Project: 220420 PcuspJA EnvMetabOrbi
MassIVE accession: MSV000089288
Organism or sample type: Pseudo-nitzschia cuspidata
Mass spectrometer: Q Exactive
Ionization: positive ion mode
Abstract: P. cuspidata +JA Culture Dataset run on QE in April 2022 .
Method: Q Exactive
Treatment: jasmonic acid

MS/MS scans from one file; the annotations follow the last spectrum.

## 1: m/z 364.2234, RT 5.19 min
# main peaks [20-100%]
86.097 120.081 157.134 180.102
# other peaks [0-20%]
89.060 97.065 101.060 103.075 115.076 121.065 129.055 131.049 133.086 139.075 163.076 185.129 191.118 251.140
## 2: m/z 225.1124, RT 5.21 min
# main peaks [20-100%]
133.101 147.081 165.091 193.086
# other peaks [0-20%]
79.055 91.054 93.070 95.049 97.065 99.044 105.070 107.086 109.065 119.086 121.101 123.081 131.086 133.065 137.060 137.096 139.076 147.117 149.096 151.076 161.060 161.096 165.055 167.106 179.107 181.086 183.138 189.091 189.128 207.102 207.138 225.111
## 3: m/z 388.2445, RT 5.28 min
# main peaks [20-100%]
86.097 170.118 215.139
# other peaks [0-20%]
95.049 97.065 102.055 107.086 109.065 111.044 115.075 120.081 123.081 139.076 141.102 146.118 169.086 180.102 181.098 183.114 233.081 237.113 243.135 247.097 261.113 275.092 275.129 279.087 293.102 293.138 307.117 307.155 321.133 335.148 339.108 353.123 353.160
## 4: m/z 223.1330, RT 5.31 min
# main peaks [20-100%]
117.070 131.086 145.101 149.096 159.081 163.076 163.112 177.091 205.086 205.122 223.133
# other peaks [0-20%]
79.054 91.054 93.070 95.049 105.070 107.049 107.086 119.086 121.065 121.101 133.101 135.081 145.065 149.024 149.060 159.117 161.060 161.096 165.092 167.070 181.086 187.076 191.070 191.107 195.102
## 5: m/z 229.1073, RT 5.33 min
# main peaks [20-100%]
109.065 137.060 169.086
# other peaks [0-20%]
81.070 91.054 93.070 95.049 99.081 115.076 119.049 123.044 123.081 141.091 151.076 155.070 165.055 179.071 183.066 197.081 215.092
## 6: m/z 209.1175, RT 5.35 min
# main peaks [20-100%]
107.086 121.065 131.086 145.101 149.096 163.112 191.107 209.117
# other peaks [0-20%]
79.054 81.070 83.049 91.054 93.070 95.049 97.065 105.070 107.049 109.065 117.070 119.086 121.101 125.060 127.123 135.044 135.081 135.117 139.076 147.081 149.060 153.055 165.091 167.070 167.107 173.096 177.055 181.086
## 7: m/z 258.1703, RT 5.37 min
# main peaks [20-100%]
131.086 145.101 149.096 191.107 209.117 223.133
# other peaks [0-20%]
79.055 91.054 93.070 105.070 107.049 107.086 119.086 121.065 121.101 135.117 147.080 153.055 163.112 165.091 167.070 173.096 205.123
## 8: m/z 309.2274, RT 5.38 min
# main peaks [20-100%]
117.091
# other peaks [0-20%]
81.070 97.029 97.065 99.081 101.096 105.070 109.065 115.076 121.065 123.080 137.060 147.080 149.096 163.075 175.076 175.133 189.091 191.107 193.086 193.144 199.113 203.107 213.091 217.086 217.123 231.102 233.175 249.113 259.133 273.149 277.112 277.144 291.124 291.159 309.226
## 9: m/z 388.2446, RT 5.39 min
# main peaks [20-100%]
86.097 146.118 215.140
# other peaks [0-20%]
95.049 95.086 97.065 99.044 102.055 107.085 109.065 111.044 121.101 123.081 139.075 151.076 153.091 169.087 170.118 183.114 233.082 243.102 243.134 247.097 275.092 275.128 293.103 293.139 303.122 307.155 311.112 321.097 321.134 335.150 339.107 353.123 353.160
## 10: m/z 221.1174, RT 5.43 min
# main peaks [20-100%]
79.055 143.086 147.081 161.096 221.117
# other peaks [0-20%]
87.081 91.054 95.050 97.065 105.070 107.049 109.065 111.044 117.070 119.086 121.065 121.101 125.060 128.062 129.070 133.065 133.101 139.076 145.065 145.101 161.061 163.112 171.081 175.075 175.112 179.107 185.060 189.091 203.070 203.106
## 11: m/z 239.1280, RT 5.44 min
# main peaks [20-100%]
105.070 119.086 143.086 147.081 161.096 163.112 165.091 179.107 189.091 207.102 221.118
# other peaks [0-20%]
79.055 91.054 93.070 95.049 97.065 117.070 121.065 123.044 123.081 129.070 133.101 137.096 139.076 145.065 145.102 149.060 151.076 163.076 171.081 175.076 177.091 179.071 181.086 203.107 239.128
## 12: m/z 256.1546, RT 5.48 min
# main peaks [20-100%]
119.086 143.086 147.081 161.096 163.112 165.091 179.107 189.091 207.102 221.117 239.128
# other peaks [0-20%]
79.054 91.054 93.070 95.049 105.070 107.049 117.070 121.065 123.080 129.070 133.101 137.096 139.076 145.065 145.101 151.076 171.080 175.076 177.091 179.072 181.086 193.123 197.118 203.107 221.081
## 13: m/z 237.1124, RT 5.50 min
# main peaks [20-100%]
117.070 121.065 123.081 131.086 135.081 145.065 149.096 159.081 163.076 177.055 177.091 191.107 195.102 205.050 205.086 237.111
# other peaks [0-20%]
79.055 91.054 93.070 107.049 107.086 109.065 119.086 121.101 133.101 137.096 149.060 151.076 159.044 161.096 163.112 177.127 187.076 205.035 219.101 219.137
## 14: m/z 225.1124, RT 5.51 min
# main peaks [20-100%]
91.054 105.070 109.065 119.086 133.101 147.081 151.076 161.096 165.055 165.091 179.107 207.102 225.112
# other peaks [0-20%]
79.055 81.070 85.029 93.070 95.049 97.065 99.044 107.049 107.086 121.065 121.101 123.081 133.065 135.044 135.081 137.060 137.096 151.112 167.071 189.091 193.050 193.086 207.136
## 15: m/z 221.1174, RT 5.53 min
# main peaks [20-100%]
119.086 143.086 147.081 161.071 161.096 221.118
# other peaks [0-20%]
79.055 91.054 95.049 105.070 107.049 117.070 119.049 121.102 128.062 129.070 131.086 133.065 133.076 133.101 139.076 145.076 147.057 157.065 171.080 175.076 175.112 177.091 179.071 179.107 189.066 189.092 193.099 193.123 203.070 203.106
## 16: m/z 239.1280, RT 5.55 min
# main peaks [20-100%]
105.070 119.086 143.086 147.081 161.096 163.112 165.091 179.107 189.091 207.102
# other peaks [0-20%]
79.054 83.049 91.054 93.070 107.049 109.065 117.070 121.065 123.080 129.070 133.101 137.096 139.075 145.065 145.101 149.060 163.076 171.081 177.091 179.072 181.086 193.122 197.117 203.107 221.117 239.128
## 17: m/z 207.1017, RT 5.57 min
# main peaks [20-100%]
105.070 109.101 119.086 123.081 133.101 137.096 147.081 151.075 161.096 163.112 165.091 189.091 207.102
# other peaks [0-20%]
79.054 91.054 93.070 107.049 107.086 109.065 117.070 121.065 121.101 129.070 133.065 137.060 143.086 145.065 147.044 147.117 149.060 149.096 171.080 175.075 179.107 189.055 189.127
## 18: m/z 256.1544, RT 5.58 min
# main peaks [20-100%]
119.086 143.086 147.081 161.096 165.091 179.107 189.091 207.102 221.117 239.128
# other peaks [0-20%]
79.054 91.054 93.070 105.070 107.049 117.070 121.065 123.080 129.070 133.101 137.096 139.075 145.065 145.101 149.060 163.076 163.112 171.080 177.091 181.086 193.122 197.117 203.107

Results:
1 (364.2234): Likely formula C19H29N3O4 ([M+H]+, ion C19H30N3O4+). Estimated probability 0.98.
Candidates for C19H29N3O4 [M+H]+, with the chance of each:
0.14 COC(=O)C(Cc1ccccc1)NC(=O)C(C)NC(=O)C(N)CC(C)C (in silico)
0.04 COC(=O)C(Cc1ccccc1)NC(=O)C(CC(C)C)NC(=O)C(C)N (in silico)
0.82 none of these
Peaks:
86.097 C5H12N+
115.076 C6H11O2+
120.081 C8H10N+
157.134 C8H17N2O+
163.076 C10H11O2+
180.102 C10H14NO2+
185.129 C9H17N2O2+
251.140 C13H19N2O3+
2 (225.1124): Ion formula C12H17O4+; adduct and structure open.
Peaks:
79.055 C6H7+
91.054 C7H7+
93.070 C7H9+
95.049 C6H7O+
97.065 C6H9O+
99.044 C5H7O2+
105.070 C8H9+
107.086 C8H11+
109.065 C7H9O+
119.086 C9H11+
131.086 C10H11+ (C2H6O4 lost)
133.065 C9H9O+ (C3H8O3 lost)
137.060 C8H9O2+ (C4H8O2 lost)
137.096 C9H13O+ (C3H4O3 lost)
139.076 C8H11O2+ (C4H6O2 lost)
147.081 C10H11O+ (C2H6O3 lost)
147.117 C11H15+ (CH2O4 lost)
149.096 C10H13O+ (C2H4O3 lost)
151.076 C9H11O2+ (C3H6O2 lost)
161.096 C11H13O+ (CH2O2 + H2O lost)
165.055 C9H9O3+ (C3H8O lost)
165.091 C10H13O2+ (C2H4O2 lost)
167.106 C10H15O2+ (C2H2O2 lost)
179.107 C11H15O2+ (CH2O2 lost)
181.086 C10H13O3+ (C2H4O lost)
189.091 C12H13O2+ (2 H2O lost)
193.086 C11H13O3+ (CH4O lost)
207.102 C12H15O3+ (H2O lost)
225.111 C12H17O4+ (precursor)
3 (388.2445): Likely formula C18H33N3O6 ([M+H]+, ion C18H34N3O6+).
Peaks:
86.097 C5H12N+
95.049 C6H7O+
97.065 C6H9O+
102.055 C4H8NO2+
111.044 C6H7O2+
120.081 C8H10N+
139.076 C8H11O2+
141.102 C7H13N2O+
146.118 C7H16NO2+
170.118 C9H16NO2+
180.102 C10H14NO2+
181.098 C9H13N2O2+
183.114 C9H15N2O2+
215.139 C10H19N2O3+
243.135 C11H19N2O4+
4 (223.1330): Ion formula C13H19O3+; adduct and structure open.
Peaks:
79.054 C6H7+
91.054 C7H7+
93.070 C7H9+
95.049 C6H7O+
105.070 C8H9+
107.049 C7H7O+
107.086 C8H11+
117.070 C9H9+
119.086 C9H11+
121.065 C8H9O+
131.086 C10H11+ (C3H8O3 lost)
135.081 C9H11O+ (C4H8O2 lost)
145.065 C10H9O+ (C3H10O2 lost)
145.101 C11H13+ (C2H6O3 lost)
149.060 C9H9O2+ (C4H10O lost)
149.096 C10H13O+ (C3H6O2 lost)
159.081 C11H11O+ (C2H8O2 lost)
159.117 C12H15+ (CH2O2 + H2O lost)
161.060 C10H9O2+ (C3H10O lost)
161.096 C11H13O+ (C2H6O2 lost)
163.076 C10H11O2+ (C3H8O lost)
163.112 C11H15O+ (C2H4O2 lost)
165.092 C10H13O2+ (C3H6O lost)
167.070 C9H11O3+ (C4H8 lost)
177.091 C11H13O2+ (C2H6O lost)
181.086 C10H13O3+ (C3H6 lost)
191.107 C12H15O2+ (CH4O lost)
195.102 C11H15O3+ (C2H4 lost)
205.122 C13H17O2+ (H2O lost)
223.133 C13H19O3+ (precursor)
5 (229.1073): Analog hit: 1-(2-hydroxy-4,6-dimethoxyphenyl)-2-methoxyethan-1-one | COCC(=O)c1c(O)cc(OC)cc1OC | [M+H]+ | delta +2.0157 | +H2. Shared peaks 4, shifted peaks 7. Likely C11H16O5, observed as [M+H]+. Likely change: two more hydrogens (a reduced form). The scaffold is a hypothesis.
Peaks:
81.070 C6H9+
91.054 C7H7+
93.070 C7H9+
95.049 C6H7O+
109.065 C7H9O+
137.060 C8H9O2+ (C3H8O3 lost)
141.091 C8H13O2+ (C3H4O3 lost)
151.076 C9H11O2+ (C2H6O3 lost)
155.070 C8H11O3+ (C3H6O2 lost)
165.055 C9H9O3+ (C2H8O2 lost)
169.086 C9H13O3+ (C2H4O2 lost)
197.081 C10H13O4+ (CH4O lost)
6 (209.1175): Ion formula C12H17O3+; adduct and structure open. May be an in-source fragment of 7.
Peaks:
79.054 C6H7+
91.054 C7H7+
93.070 C7H9+
105.070 C8H9+
107.049 C7H7O+
107.086 C8H11+
119.086 C9H11+ (C3H6O3 lost)
121.065 C8H9O+ (C4H8O2 lost)
131.086 C10H11+ (C2H6O3 lost)
135.117 C10H15+ (C2H2O3 lost)
145.101 C11H13+ (CH2O2 + H2O lost)
149.060 C9H9O2+ (C3H8O lost)
149.096 C10H13O+ (C2H4O2 lost)
153.055 C8H9O3+ (C4H8 lost)
163.112 C11H15O+ (CH2O2 lost)
167.070 C9H11O3+ (C3H6 lost)
191.107 C12H15O2+ (H2O lost)
209.117 C12H17O3+ (precursor)
7 (258.1703): Likely formula C13H20O4 ([M+NH4]+, ion C13H24NO4+). Estimated probability 1.00.
Peaks:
79.055 C6H7+
93.070 C7H9+
105.070 C8H9+
107.086 C8H11+
121.065 C8H9O+
131.086 C10H11+
145.101 C11H13+
149.096 C10H13O+
163.112 C11H15O+ (C2H9NO3 lost)
191.107 C12H15O2+ (CH9NO2 lost)
205.123 C13H17O2+ (2 H2O + NH3 lost)
209.117 C12H17O3+ (CH7NO lost)
223.133 C13H19O3+ (H2O + NH3 lost)
8 (309.2274): Likely formula C15H32O6 ([M+H]+, ion C15H33O6+).
Candidates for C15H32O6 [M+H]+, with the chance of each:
0.19 PPG (5), CC(O)COC(C)COC(C)COC(C)COC(C)CO
0.10 OCCCOCCCOCCCOCCCOCCCO
0.08 CC(O)COCC(C)OC(C)COCC(C)OC(C)CO
0.05 CC(O)COC(C)COCC(C)OCC(C)OCC(C)O
0.03 CC(O)COCC(C)OCC(C)OCC(C)OCC(C)O (in silico)
0.55 none of these
Peaks:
99.081 C6H11O+
115.076 C6H11O2+
117.091 C6H13O2+
175.133 C9H19O3+
309.226 C15H33O6+ (precursor)
9 (388.2446): Likely formula C18H33N3O6 ([M+H]+, ion C18H34N3O6+). Estimated probability 0.97.
Peaks:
86.097 C5H12N+
95.049 C6H7O+
95.086 C7H11+
97.065 C6H9O+
99.044 C5H7O2+
102.055 C4H8NO2+
107.085 C8H11+
109.065 C7H9O+
111.044 C6H7O2+
139.075 C8H11O2+
146.118 C7H16NO2+
151.076 C9H11O2+
153.091 C9H13O2+
169.087 C9H13O3+
170.118 C9H16NO2+
183.114 C9H15N2O2+
215.140 C10H19N2O3+
243.134 C11H19N2O4+
10 (221.1174): Ion formula C13H17O3+; adduct and structure open. Estimated probability 1.00.
Peaks:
79.055 C6H7+
91.054 C7H7+
105.070 C8H9+
117.070 C9H9+
119.086 C9H11+
129.070 C10H9+ (C3H8O3 lost)
133.065 C9H9O+ (C4H8O2 lost)
139.076 C8H11O2+ (C5H6O lost)
143.086 C11H11+ (C2H6O3 lost)
147.081 C10H11O+ (C3H6O2 lost)
161.096 C11H13O+ (C2H4O2 lost)
175.112 C12H15O+ (CH2O2 lost)
179.107 C11H15O2+ (C2H2O lost)
189.091 C12H13O2+ (CH4O lost)
221.117 C13H17O3+ (precursor)
11 (239.1280): Ion formula C13H19O4+; adduct and structure open.
Peaks:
79.055 C6H7+
91.054 C7H7+
93.070 C7H9+
97.065 C6H9O+
105.070 C8H9+
117.070 C9H9+
119.086 C9H11+
121.065 C8H9O+
123.044 C7H7O2+
129.070 C10H9+
137.096 C9H13O+
139.076 C8H11O2+
143.086 C11H11+ (C2H8O4 lost)
145.065 C10H9O+ (C3H10O3 lost)
147.081 C10H11O+ (C3H8O3 lost)
151.076 C9H11O2+ (C4H8O2 lost)
161.096 C11H13O+ (C2H6O3 lost)
163.076 C10H11O2+ (C3H8O2 lost)
163.112 C11H15O+ (C2H4O3 lost)
165.091 C10H13O2+ (C3H6O2 lost)
171.081 C12H11O+ (CH8O3 lost)
177.091 C11H13O2+ (C2H6O2 lost)
179.071 C10H11O3+ (C3H8O lost)
179.107 C11H15O2+ (C2H4O2 lost)
181.086 C10H13O3+ (C3H6O lost)
189.091 C12H13O2+ (CH6O2 lost)
207.102 C12H15O3+ (CH4O lost)
221.118 C13H17O3+ (H2O lost)
239.128 C13H19O4+ (precursor)
12 (256.1546): Likely formula C13H18O4 ([M+NH4]+, ion C13H22NO4+). Estimated probability 0.99.
Candidates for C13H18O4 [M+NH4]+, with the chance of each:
0.18 methyl 2-[3-oxo-2-[(E)-4-oxopent-2-enyl]cyclopentyl]acetate, COC(=O)CC1CCC(=O)C1CC=CC(C)=O
0.82 none of these
Peaks:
79.054 C6H7+
91.054 C7H7+
105.070 C8H9+
117.070 C9H9+
119.086 C9H11+
121.065 C8H9O+
129.070 C10H9+
137.096 C9H13O+
139.076 C8H11O2+
143.086 C11H11+
145.065 C10H9O+
147.081 C10H11O+
151.076 C9H11O2+
161.096 C11H13O+ (C2H9NO3 lost)
163.112 C11H15O+ (C2H7NO3 lost)
165.091 C10H13O2+ (C3H9NO2 lost)
171.080 C12H11O+ (CH11NO3 lost)
175.076 C11H11O2+ (C2H11NO2 lost)
177.091 C11H13O2+ (C2H9NO2 lost)
179.107 C11H15O2+ (C2H7NO2 lost)
181.086 C10H13O3+ (C3H9NO lost)
189.091 C12H13O2+ (CH9NO2 lost)
193.123 C12H17O2+ (CH5NO2 lost)
203.107 C13H15O2+ (2 H2O + NH3 lost)
207.102 C12H15O3+ (CH7NO lost)
221.117 C13H17O3+ (H2O + NH3 lost)
239.128 C13H19O4+ (NH3 lost)
13 (237.1124): Ion formula C13H17O4+; adduct and structure open. Estimated probability 1.00.
Peaks:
79.055 C6H7+
91.054 C7H7+
93.070 C7H9+
107.049 C7H7O+
107.086 C8H11+
109.065 C7H9O+
117.070 C9H9+
119.086 C9H11+
121.065 C8H9O+
131.086 C10H11+
135.081 C9H11O+
137.096 C9H13O+
145.065 C10H9O+ (C3H8O3 lost)
149.060 C9H9O2+ (C4H8O2 lost)
149.096 C10H13O+ (C3H4O3 lost)
151.076 C9H11O2+ (C4H6O2 lost)
159.044 C10H7O2+ (C3H10O2 lost)
159.081 C11H11O+ (C2H6O3 lost)
161.096 C11H13O+ (C2H4O3 lost)
163.076 C10H11O2+ (C3H6O2 lost)
163.112 C11H15O+ (C2H2O3 lost)
177.055 C10H9O3+ (C3H8O lost)
177.091 C11H13O2+ (C2H4O2 lost)
187.076 C12H11O2+ (CH6O2 lost)
191.107 C12H15O2+ (CH2O2 lost)
195.102 C11H15O3+ (C2H2O lost)
205.086 C12H13O3+ (CH4O lost)
219.101 C13H15O3+ (H2O lost)
237.111 C13H17O4+ (precursor)
14 (225.1124): Ion formula C12H17O4+; adduct and structure open. Estimated probability 1.00.
Peaks:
79.055 C6H7+
81.070 C6H9+
85.029 C4H5O2+
91.054 C7H7+
93.070 C7H9+
95.049 C6H7O+
97.065 C6H9O+
99.044 C5H7O2+
105.070 C8H9+
107.049 C7H7O+
107.086 C8H11+
109.065 C7H9O+
119.086 C9H11+
121.065 C8H9O+
133.065 C9H9O+ (C3H8O3 lost)
135.044 C8H7O2+ (C4H10O2 lost)
135.081 C9H11O+ (C3H6O3 lost)
137.060 C8H9O2+ (C4H8O2 lost)
137.096 C9H13O+ (C3H4O3 lost)
147.081 C10H11O+ (C2H6O3 lost)
151.076 C9H11O2+ (C3H6O2 lost)
151.112 C10H15O+ (C2H2O3 lost)
161.096 C11H13O+ (CH2O2 + H2O lost)
165.055 C9H9O3+ (C3H8O lost)
165.091 C10H13O2+ (C2H4O2 lost)
167.071 C9H11O3+ (C3H6O lost)
179.107 C11H15O2+ (CH2O2 lost)
189.091 C12H13O2+ (2 H2O lost)
193.086 C11H13O3+ (CH4O lost)
207.102 C12H15O3+ (H2O lost)
225.112 C12H17O4+ (precursor)
15 (221.1174): Ion formula C13H17O3+; adduct and structure open.
Peaks:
79.055 C6H7+
91.054 C7H7+
105.070 C8H9+
107.049 C7H7O+
117.070 C9H9+
119.086 C9H11+
129.070 C10H9+ (C3H8O3 lost)
133.065 C9H9O+ (C4H8O2 lost)
139.076 C8H11O2+ (C5H6O lost)
143.086 C11H11+ (C2H6O3 lost)
147.081 C10H11O+ (C3H6O2 lost)
161.096 C11H13O+ (C2H4O2 lost)
175.076 C11H11O2+ (C2H6O lost)
179.107 C11H15O2+ (C2H2O lost)
189.092 C12H13O2+ (CH4O lost)
193.123 C12H17O2+ (CO lost)
203.106 C13H15O2+ (H2O lost)
221.118 C13H17O3+ (precursor)
16 (239.1280): Ion formula C13H19O4+; adduct and structure open.
Peaks:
79.054 C6H7+
91.054 C7H7+
105.070 C8H9+
117.070 C9H9+
119.086 C9H11+
121.065 C8H9O+
129.070 C10H9+
137.096 C9H13O+
139.075 C8H11O2+
143.086 C11H11+ (C2H8O4 lost)
145.065 C10H9O+ (C3H10O3 lost)
147.081 C10H11O+ (C3H8O3 lost)
161.096 C11H13O+ (C2H6O3 lost)
163.112 C11H15O+ (C2H4O3 lost)
165.091 C10H13O2+ (C3H6O2 lost)
171.081 C12H11O+ (CH8O3 lost)
177.091 C11H13O2+ (C2H6O2 lost)
179.107 C11H15O2+ (C2H4O2 lost)
189.091 C12H13O2+ (CH6O2 lost)
193.122 C12H17O2+ (CH2O2 lost)
197.117 C11H17O3+ (C2H2O lost)
207.102 C12H15O3+ (CH4O lost)
221.117 C13H17O3+ (H2O lost)
239.128 C13H19O4+ (precursor)
17 (207.1017): Ion formula C12H15O3+; adduct and structure open. May be an in-source fragment.
Peaks:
79.054 C6H7+
91.054 C7H7+
93.070 C7H9+
105.070 C8H9+
107.049 C7H7O+
109.065 C7H9O+ (C5H6O2 lost)
109.101 C8H13+ (C4H2O3 lost)
117.070 C9H9+ (C3H6O3 lost)
119.086 C9H11+ (C3H4O3 lost)
121.065 C8H9O+ (C4H6O2 lost)
129.070 C10H9+ (C2H6O3 lost)
133.065 C9H9O+ (C3H6O2 lost)
137.096 C9H13O+ (C3H2O2 lost)
143.086 C11H11+ (CH2O2 + H2O lost)
145.065 C10H9O+ (C2H6O2 lost)
147.044 C9H7O2+ (C3H8O lost)
147.081 C10H11O+ (C2H4O2 lost)
149.060 C9H9O2+ (C3H6O lost)
149.096 C10H13O+ (C2H2O2 lost)
151.075 C9H11O2+ (C3H4O lost)
161.096 C11H13O+ (CH2O2 lost)
163.112 C11H15O+ (CO2 lost)
165.091 C10H13O2+ (C2H2O lost)
171.080 C12H11O+ (2 H2O lost)
175.075 C11H11O2+ (CH4O lost)
179.107 C11H15O2+ (CO lost)
189.091 C12H13O2+ (H2O lost)
207.102 C12H15O3+ (precursor)
18 (256.1544): Ion formula C13H22NO4+; adduct and structure open. Estimated probability 1.00.
Peaks:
79.054 C6H7+
91.054 C7H7+
105.070 C8H9+
117.070 C9H9+
119.086 C9H11+
121.065 C8H9O+
137.096 C9H13O+
139.075 C8H11O2+
143.086 C11H11+
145.065 C10H9O+
147.081 C10H11O+
161.096 C11H13O+ (C2H9NO3 lost)
163.112 C11H15O+ (C2H7NO3 lost)
165.091 C10H13O2+ (C3H9NO2 lost)
171.080 C12H11O+ (CH11NO3 lost)
177.091 C11H13O2+ (C2H9NO2 lost)
179.107 C11H15O2+ (C2H7NO2 lost)
189.091 C12H13O2+ (CH9NO2 lost)
193.122 C12H17O2+ (CH5NO2 lost)
197.117 C11H17O3+ (C2H5NO lost)
203.107 C13H15O2+ (2 H2O + NH3 lost)
207.102 C12H15O3+ (CH7NO lost)
221.117 C13H17O3+ (H2O + NH3 lost)
239.128 C13H19O4+ (NH3 lost)
